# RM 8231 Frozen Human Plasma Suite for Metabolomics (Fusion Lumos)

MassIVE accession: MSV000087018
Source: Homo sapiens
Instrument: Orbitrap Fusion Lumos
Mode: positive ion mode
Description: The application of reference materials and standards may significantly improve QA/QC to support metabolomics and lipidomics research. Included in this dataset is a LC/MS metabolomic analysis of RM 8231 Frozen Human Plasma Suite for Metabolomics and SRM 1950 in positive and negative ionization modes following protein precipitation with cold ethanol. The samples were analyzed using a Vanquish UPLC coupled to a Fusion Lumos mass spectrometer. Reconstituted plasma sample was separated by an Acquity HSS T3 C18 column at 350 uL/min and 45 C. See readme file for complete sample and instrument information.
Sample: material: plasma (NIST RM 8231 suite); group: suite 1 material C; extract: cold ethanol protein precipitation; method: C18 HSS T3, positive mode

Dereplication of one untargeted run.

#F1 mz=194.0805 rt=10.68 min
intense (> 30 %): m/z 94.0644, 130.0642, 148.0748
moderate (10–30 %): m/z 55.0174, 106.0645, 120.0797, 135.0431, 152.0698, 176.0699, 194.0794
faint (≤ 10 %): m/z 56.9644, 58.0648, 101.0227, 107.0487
Ion C10H12NO3+, likely [M+H]+ of C10H11NO3; structure open. Confidence 0.94.
Possible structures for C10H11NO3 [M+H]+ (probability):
4-(2-aminophenyl)-4-oxobutanoic acid, Nc1ccccc1C(=O)CCC(=O)O: 0.10
something else: 0.90
Annotated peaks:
194.0794: C10H12NO3+ (precursor)
176.0699: C10H10NO2+ (loss of H2O)
152.0698: C8H10NO2+ (loss of C2H2O)
148.0748: C9H10NO+ (loss of CH2O2)
135.0431: C8H7O2+ (loss of C2H5NO)
130.0642: C9H8N+ (loss of CH2O2 + H2O)
120.0797: C8H10N+ (loss of C2H2O3)
107.0487: C7H7O+ (loss of C3H5NO2)
106.0645: C7H8N+ (loss of C3H4O3)
101.0227: C4H5O3+ (loss of C6H7N)
94.0644: C6H8N+
58.0648: C3H8N+
55.0174: C3H3O+

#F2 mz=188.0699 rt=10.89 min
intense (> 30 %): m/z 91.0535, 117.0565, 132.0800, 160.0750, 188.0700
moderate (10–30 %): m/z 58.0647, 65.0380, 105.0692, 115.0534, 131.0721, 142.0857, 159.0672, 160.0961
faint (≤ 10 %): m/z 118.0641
The ion is C11H10NO2+. Confidence 0.99.
Annotated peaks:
188.0700: C11H10NO2+ (precursor)
160.0750: C10H10NO+ (loss of CO)
159.0672: C10H9NO+•
132.0800: C9H10N+ (loss of C2O2)
131.0721: C9H9N+•
118.0641: C8H8N+ (loss of C3H2O2)
117.0565: C8H7N+•
115.0534: C9H7+ (loss of C2H3NO2)
105.0692: C8H9+ (loss of C3HNO2)
91.0535: C7H7+ (loss of C4H3NO2)
65.0380: C5H5+

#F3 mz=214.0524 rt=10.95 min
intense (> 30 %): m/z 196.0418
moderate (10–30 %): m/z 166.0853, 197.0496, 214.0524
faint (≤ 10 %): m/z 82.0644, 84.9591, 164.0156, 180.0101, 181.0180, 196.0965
The ion is C9H12NO3S+. Confidence 0.96.
Annotated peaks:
214.0524: C9H12NO3S+ (precursor)
197.0496: C9H11NO2S+•
196.0418: C9H10NO2S+ (loss of H2O)
180.0101: C8H6NO2S+ (loss of CH6O)
166.0853: C9H12NO2+ (loss of OS)
164.0156: C8H6NOS+ (loss of CH6O2)
82.0644: C5H8N+

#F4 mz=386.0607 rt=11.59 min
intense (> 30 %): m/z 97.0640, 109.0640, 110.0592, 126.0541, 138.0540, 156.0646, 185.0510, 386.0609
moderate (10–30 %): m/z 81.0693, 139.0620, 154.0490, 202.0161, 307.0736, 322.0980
Ion C15H14F2N3O5S+, likely [M+H]+ of C15H13F2N3O5S; structure open. Class: Benzimidazoles. Confidence 0.92.
Possible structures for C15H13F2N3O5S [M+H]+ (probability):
COc1c(CS(=O)(=O)c2nc3ccc(OC(F)F)cc3[nH]2)[nH]ccc1=O (in silico): 0.18
something else: 0.82
Annotated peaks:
386.0609: C15H14F2N3O5S+ (precursor)
322.0980: C15H14F2N3O3+ (loss of O2S)
307.0736: C14H11F2N3O3+•
185.0510: C8H7F2N2O+
138.0540: C7H8NO2+
126.0541: C6H8NO2+
110.0592: C6H8NO+
109.0640: C7H9O+
97.0640: C6H9O+
81.0693: C6H9+

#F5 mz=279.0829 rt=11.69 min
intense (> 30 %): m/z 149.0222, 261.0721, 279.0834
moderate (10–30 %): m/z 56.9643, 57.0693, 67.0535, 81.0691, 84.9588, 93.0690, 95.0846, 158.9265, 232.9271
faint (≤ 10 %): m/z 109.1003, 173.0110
Ion C12H16NaO6+, likely [M+Na]+ of C12H16O6; structure open. Confidence 0.92.
Annotated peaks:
279.0834: C12H16NaO6+ (precursor)
261.0721: C12H14NaO5+ (loss of H2O)
149.0222: C8H5O3+
109.1003: C8H13+
95.0846: C7H11+
93.0690: C7H9+
81.0691: C6H9+
67.0535: C5H7+
57.0693: C4H9+

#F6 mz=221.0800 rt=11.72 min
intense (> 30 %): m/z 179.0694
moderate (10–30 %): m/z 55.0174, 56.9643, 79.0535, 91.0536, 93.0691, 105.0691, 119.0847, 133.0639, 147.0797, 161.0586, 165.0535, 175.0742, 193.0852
The ion is C12H13O4+. Confidence 0.99.
Annotated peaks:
193.0852: C11H13O3+ (loss of CO)
179.0694: C10H11O3+ (loss of C2H2O)
175.0742: C11H11O2+ (loss of CH2O2)
165.0535: C9H9O3+ (loss of C3H4O)
161.0586: C10H9O2+ (loss of C2H4O2)
147.0797: C10H11O+ (loss of C2H2O3)
133.0639: C9H9O+ (loss of C3H4O3)
119.0847: C9H11+
105.0691: C8H9+
93.0691: C7H9+
91.0536: C7H7+
79.0535: C6H7+
55.0174: C3H3O+

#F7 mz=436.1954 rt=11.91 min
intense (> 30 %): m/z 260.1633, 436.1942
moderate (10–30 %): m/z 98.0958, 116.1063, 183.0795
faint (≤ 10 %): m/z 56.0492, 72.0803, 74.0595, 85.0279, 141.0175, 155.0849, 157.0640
The ion is C22H30NO8+. Confidence 1.00.
Annotated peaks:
436.1942: C22H30NO8+ (precursor)
260.1633: C16H22NO2+
183.0795: C13H11O+
157.0640: C11H9O+
155.0849: C12H11+
141.0175: C6H5O4+
116.1063: C6H14NO+
98.0958: C6H12N+
85.0279: C4H5O2+
74.0595: C3H8NO+
72.0803: C4H10N+
56.0492: C3H6N+

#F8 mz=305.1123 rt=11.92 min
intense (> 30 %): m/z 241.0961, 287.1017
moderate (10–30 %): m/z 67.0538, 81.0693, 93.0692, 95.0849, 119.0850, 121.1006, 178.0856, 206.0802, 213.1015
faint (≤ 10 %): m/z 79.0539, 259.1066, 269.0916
Ion C15H17N2O5+, likely [M+H]+ of C15H16N2O5; structure open. Confidence 0.91.
Annotated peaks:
259.1066: C14H15N2O3+ (loss of CH2O2)
241.0961: C14H13N2O2+ (loss of CH2O2 + H2O)
213.1015: C13H13N2O+ (loss of C2H4O4)
206.0802: C11H12NO3+ (loss of C4H5NO2)
178.0856: C10H12NO2+
121.1006: C9H13+
119.0850: C9H11+
95.0849: C7H11+
93.0692: C7H9+
81.0693: C6H9+
79.0539: C6H7+
67.0538: C5H7+

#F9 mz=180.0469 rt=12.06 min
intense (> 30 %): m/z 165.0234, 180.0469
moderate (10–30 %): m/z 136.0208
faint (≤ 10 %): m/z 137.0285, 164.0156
The ion is C9H10NOS+. Confidence 0.98.
Annotated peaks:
180.0469: C9H10NOS+ (precursor)
165.0234: C8H7NOS+•
164.0156: C8H6NOS+ (loss of CH4)
136.0208: C7H6NS+ (loss of C2H4O)

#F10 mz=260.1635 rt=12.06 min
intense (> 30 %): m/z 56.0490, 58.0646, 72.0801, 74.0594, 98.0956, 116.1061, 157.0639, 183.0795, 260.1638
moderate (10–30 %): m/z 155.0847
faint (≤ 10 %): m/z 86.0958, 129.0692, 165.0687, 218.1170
Ion C16H22NO2+, likely [M+H]+ of C16H21NO2; structure open. Class: Naphthalenes. Confidence 1.00.
Annotated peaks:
260.1638: C16H22NO2+ (precursor)
218.1170: C13H16NO2+ (loss of C3H6)
183.0795: C13H11O+ (loss of C3H11NO)
165.0687: C13H9+ (loss of C3H13NO2)
157.0639: C11H9O+
155.0847: C12H11+
129.0692: C10H9+
116.1061: C6H14NO+
98.0956: C6H12N+
86.0958: C5H12N+
74.0594: C3H8NO+
72.0801: C4H10N+
58.0646: C3H8N+
56.0490: C3H6N+

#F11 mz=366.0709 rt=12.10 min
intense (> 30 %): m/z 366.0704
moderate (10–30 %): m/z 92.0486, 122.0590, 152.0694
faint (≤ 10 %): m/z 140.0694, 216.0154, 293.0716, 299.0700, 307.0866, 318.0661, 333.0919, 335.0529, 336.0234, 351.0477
The ion is C16H14F2N3O3S+. Class: Benzimidazoles. Confidence 1.00.
Possible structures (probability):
Pantoprazole, COc1ccnc(CS(=O)c2nc3cc(OC(F)F)ccc3[nH]2)c1OC as [M+H-H2O]+: 0.30
COc1ccnc(CSc2nc3cc4c(cc3[nH]2)OC4(F)F)c1OC as [M+H]+ (in silico): 0.04
something else: 0.66
Annotated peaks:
366.0704: C16H14F2N3O3S+ (precursor)
336.0234: C14H8F2N3O3S+ (loss of C2H6)
318.0661: C15H10F2N3O3+ (loss of CH4S)
307.0866: C15H13F2N2O3+ (loss of CHNS)
293.0716: C14H11F2N2O3+ (loss of C2H3NS)
152.0694: C8H10NO2+
140.0694: C7H10NO2+
122.0590: C7H8NO+
92.0486: C6H6N+

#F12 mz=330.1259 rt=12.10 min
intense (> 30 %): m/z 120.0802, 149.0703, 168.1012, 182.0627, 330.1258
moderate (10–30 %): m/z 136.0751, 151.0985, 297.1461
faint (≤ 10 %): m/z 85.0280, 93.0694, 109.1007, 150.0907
Ufiprazole, C17H19N3O2S, [M+H]+, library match (level 2). SMILES COc1ccc2nc(SCc3ncc(C)c(OC)c3C)[nH]c2c1 No standard was run, so an isomer is possible. Compound class: Benzimidazoles.
Annotated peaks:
330.1258: C17H20N3O2S+ (precursor)
182.0627: C9H12NOS+ from *SCc1ncc(C)c(OC)c1C
168.1012: C9H14NO2+
151.0985: C9H13NO+•
150.0907: C9H12NO+ from *Cc1ncc(C)c(OC)c1C
149.0703: C8H9N2O+ from *c1nc2ccc(OC)cc2[nH]1
136.0751: C8H10NO+ from *c1ncc(C)c(OC)c1C
120.0802: C8H10N+

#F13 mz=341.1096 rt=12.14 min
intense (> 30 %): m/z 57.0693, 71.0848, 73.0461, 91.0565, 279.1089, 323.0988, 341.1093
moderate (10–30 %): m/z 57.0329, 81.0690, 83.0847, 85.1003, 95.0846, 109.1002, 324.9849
The ion is C16H18N2NaO5+. Another ion of the same compound would help confirm this. Confidence 0.96.
Annotated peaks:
341.1093: C16H18N2NaO5+ (precursor)
323.0988: C16H16N2NaO4+ (loss of H2O)
279.1089: C15H16N2NaO2+ (loss of CH2O3)
109.1002: C8H13+
95.0846: C7H11+
85.1003: C6H13+
83.0847: C6H11+
81.0690: C6H9+
71.0848: C5H11+
57.0693: C4H9+
57.0329: C3H5O+

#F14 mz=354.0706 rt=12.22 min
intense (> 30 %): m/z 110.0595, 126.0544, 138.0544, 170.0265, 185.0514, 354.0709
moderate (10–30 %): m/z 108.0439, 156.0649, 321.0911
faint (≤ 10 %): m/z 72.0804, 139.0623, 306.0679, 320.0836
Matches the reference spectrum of 4'-O-Demethyl pantoprazole sulfide. Formula C15H13F2N3O3S, ion [M+H]+, structure COc1c(CSc2nc3ccc(OC(F)F)cc3[nH]2)[nH]ccc1=O.
Annotated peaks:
354.0709: C15H14F2N3O3S+ (precursor)
306.0679: C14H13FN3O2S+ (loss of CHFO)
185.0514: C8H7F2N2O+ from *c1nc2ccc(OC(F)F)cc2[nH]1

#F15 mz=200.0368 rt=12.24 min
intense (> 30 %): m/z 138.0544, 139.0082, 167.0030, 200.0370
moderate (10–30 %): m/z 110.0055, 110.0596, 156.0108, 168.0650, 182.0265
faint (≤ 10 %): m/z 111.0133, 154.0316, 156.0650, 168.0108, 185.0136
The ion is C8H10NO3S+. Confidence 0.99.
Annotated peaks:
200.0370: C8H10NO3S+ (precursor)
182.0265: C8H8NO2S+ (loss of H2O)
168.0650: C8H10NO3+ (loss of S)
168.0108: C7H6NO2S+ (loss of CH4O)
167.0030: C7H5NO2S+•
156.0650: C7H10NO3+ (loss of CS)
156.0108: C6H6NO2S+ (loss of C2H4O)
154.0316: C7H8NOS+ (loss of CH2O2)
139.0082: C6H5NOS+•
138.0544: C7H8NO2+ (loss of CH2OS)
111.0133: C5H5NS+•
110.0596: C6H8NO+ (loss of C2H2O2S)
110.0055: C5H4NS+ (loss of C3H6O3)

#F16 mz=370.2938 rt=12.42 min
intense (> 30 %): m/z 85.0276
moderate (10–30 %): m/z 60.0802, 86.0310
Lipid: CAR 14:1 (C21H39NO4, [M+H]+). The chain is known only by its carbons and double bonds.
Annotated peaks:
85.0276: C4H5O2+
60.0802: C3H10N+

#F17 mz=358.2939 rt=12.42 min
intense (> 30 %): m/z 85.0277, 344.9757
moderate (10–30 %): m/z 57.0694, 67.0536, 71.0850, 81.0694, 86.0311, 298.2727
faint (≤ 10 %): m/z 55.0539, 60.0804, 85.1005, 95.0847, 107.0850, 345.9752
The ion is C20H40NO4+. Class: Fatty Acyls. Confidence 0.96.
Annotated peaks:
298.2727: C18H36NO2+ (loss of C2H4O2)
107.0850: C8H11+
95.0847: C7H11+
85.1005: C6H13+
85.0277: C4H5O2+
81.0694: C6H9+
71.0850: C5H11+
67.0536: C5H7+
60.0804: C3H10N+
57.0694: C4H9+
55.0539: C4H7+

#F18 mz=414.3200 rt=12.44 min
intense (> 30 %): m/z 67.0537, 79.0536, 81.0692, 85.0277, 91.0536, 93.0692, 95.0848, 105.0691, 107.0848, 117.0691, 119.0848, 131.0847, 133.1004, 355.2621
Level 3: CAR 16:1;O | C23H43NO5 | [M+H]+.
Annotated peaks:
133.1004: C10H13+
131.0847: C10H11+
119.0848: C9H11+
117.0691: C9H9+
107.0848: C8H11+
105.0691: C8H9+
95.0848: C7H11+
93.0692: C7H9+
91.0536: C7H7+
85.0277: C4H5O2+
81.0692: C6H9+
79.0536: C6H7+
67.0537: C5H7+

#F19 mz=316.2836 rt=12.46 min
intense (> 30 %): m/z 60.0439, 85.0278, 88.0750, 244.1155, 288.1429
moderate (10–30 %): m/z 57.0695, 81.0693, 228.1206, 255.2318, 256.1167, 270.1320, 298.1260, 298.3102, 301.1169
The ion is C18H38NO3+. Confidence 0.93.
Annotated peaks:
85.0278: C4H5O2+
81.0693: C6H9+
57.0695: C4H9+

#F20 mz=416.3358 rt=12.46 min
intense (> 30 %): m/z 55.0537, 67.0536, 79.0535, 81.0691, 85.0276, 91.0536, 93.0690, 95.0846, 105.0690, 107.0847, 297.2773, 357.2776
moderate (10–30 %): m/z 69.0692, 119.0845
Level 3: CAR 16:0;O | C23H45NO5 | [M+H]+. Only the carbons, unsaturation and extra oxygens of the chain are known.
Annotated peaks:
297.2773: C19H37O2+
119.0845: C9H11+
107.0847: C8H11+
105.0690: C8H9+
95.0846: C7H11+
93.0690: C7H9+
91.0536: C7H7+
85.0276: C4H5O2+
81.0691: C6H9+
79.0535: C6H7+
69.0692: C5H9+
67.0536: C5H7+
55.0537: C4H7+

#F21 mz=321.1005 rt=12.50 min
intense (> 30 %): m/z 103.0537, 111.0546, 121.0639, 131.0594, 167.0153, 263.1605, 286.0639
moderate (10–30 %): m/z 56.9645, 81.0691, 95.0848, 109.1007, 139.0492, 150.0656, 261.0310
Ion C14H17N4O3S+, likely [M+H]+ of C14H16N4O3S; structure open. Confidence 0.93.
Possible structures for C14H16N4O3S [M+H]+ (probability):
Cc1cnc(C(=O)NCCc2ccc(S(N)(=O)=O)cc2)cn1: 0.48
Cc1cncc(C(=O)NCCc2ccc(S(N)(=O)=O)cc2)n1: 0.14
something else: 0.38
Annotated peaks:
261.0310: C12H9N2O3S+ (loss of C2H8N2)
167.0153: C8H7O2S+
150.0656: C7H8N3O+
139.0492: C6H7N2O2+
131.0594: C8H7N2+
121.0639: C8H9O+
111.0546: C5H7N2O+
109.1007: C8H13+
103.0537: C8H7+
95.0848: C7H11+
81.0691: C6H9+

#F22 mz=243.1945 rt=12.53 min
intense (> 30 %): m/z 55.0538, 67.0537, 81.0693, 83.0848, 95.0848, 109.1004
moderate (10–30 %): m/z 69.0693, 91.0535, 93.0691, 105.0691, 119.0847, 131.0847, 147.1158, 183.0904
Ion C14H27O3+, likely [M+H]+ of C14H26O3; structure open. Confidence 0.92.
Annotated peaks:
147.1158: C11H15+ (loss of C3H12O3)
131.0847: C10H11+
119.0847: C9H11+
109.1004: C8H13+
105.0691: C8H9+
95.0848: C7H11+
93.0691: C7H9+
91.0535: C7H7+
83.0848: C6H11+
81.0693: C6H9+
69.0693: C5H9+
67.0537: C5H7+
55.0538: C4H7+

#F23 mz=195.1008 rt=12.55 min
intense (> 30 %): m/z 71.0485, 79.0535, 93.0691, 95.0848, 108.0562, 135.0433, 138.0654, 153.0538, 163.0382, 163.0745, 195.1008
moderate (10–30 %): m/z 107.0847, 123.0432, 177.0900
The ion is C11H15O3+. Confidence 1.00.
Annotated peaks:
195.1008: C11H15O3+ (precursor)
177.0900: C11H13O2+ (loss of H2O)
163.0745: C10H11O2+ (loss of CH4O)
153.0538: C8H9O3+ (loss of C3H6)
135.0433: C8H7O2+ (loss of C3H8O)
123.0432: C7H7O2+ (loss of C4H8O)
108.0562: C7H8O+•
107.0847: C8H11+ (loss of C3H4O3)
95.0848: C7H11+
93.0691: C7H9+
79.0535: C6H7+
71.0485: C4H7O+

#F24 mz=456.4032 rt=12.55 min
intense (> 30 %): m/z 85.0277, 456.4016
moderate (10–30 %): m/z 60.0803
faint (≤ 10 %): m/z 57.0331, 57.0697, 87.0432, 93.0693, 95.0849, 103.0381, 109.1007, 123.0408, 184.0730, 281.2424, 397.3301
Level 3: CAR 20:0 | C27H53NO4 | [M+H]+.
Annotated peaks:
456.4016: C27H54NO4+ (precursor)
109.1007: C8H13+
103.0381: C4H7O3+
95.0849: C7H11+
93.0693: C7H9+
87.0432: C4H7O2+
85.0277: C4H5O2+
60.0803: C3H10N+
57.0697: C4H9+
57.0331: C3H5O+

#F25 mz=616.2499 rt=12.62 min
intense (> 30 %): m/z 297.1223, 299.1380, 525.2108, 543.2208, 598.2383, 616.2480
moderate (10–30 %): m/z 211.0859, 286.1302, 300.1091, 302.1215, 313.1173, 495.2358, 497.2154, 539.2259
Ion C28H35FN7O8+; neutral C28H34FN7O8, RDBE 15; structure open.
Annotated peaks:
616.2480: C28H35FN7O8+ (precursor)
598.2383: C28H33FN7O7+ (loss of H2O)
543.2208: C27H32FN4O7+ (loss of CH3N3O)
525.2108: C27H30FN4O6+ (loss of CH5N3O2)
497.2154: C26H30FN4O5+
495.2358: C27H32FN4O4+
299.1380: C14H20FN2O4+
297.1223: C14H18FN2O4+
286.1302: C13H19FN2O4+•

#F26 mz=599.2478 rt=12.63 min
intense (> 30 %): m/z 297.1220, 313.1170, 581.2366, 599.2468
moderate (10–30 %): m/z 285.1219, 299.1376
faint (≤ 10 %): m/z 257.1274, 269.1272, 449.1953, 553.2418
Ion C33H35N4O7+, likely [M+H]+ of C33H34N4O7; structure open. Class: Tetrapyrroles and derivatives. Confidence 0.96.
Annotated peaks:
599.2468: C33H35N4O7+ (precursor)
581.2366: C33H33N4O6+ (loss of H2O)
553.2418: C32H33N4O5+ (loss of CH2O2)
313.1170: C17H17N2O4+
299.1376: C17H19N2O3+
297.1220: C17H17N2O3+
285.1219: C16H17N2O3+
269.1272: C16H17N2O2+
257.1274: C15H17N2O2+

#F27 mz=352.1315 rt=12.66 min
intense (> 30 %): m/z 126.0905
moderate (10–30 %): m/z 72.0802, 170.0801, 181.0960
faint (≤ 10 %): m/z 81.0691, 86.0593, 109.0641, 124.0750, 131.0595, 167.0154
The ion is C16H22N3O4S+. Class: Benzene and substituted derivatives. Confidence 0.99.
Annotated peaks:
181.0960: C9H13N2O2+
170.0801: C8H12NO3+
167.0154: C8H7O2S+
131.0595: C8H7N2+
126.0905: C7H12NO+
124.0750: C7H10NO+
109.0641: C7H9O+
86.0593: C4H8NO+
81.0691: C6H9+
72.0802: C4H10N+

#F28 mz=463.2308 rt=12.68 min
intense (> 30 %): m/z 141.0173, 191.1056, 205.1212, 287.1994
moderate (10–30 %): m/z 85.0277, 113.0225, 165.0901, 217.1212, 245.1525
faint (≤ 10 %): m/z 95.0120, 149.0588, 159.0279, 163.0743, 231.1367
The ion is C25H35O8+. Confidence 0.98.
Annotated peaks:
287.1994: C19H27O2+
245.1525: C16H21O2+
231.1367: C15H19O2+
217.1212: C14H17O2+
205.1212: C13H17O2+
191.1056: C12H15O2+
165.0901: C10H13O2+
163.0743: C10H11O2+
159.0279: C6H7O5+
149.0588: C9H9O2+
141.0173: C6H5O4+
113.0225: C5H5O3+
95.0120: C5H3O2+
85.0277: C4H5O2+

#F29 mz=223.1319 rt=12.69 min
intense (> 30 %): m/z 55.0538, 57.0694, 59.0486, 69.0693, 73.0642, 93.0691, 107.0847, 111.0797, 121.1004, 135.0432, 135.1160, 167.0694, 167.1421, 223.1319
The ion is C13H19O3+. Confidence 0.99.
Annotated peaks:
223.1319: C13H19O3+ (precursor)
167.1421: C11H19O+ (loss of C2O2)
167.0694: C9H11O3+ (loss of C4H8)
135.1160: C10H15+ (loss of C3H4O3)
135.0432: C8H7O2+ (loss of C5H12O)
121.1004: C9H13+
111.0797: C7H11O+
107.0847: C8H11+
93.0691: C7H9+
73.0642: C4H9O+
69.0693: C5H9+
59.0486: C3H7O+
57.0694: C4H9+
55.0538: C4H7+

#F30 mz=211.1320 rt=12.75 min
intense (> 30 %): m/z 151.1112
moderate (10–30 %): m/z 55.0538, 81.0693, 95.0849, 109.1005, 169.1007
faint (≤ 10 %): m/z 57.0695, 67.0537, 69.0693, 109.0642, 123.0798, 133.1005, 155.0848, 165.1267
The ion is C12H19O3+. Confidence 1.00.
Annotated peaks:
165.1267: C11H17O+ (loss of CH2O2)
151.1112: C10H15O+ (loss of C2H4O2)
133.1005: C10H13+ (loss of C2H6O3)
123.0798: C8H11O+ (loss of C4H8O2)
109.1005: C8H13+
109.0642: C7H9O+
95.0849: C7H11+
81.0693: C6H9+
69.0693: C5H9+
67.0537: C5H7+
57.0695: C4H9+
55.0538: C4H7+
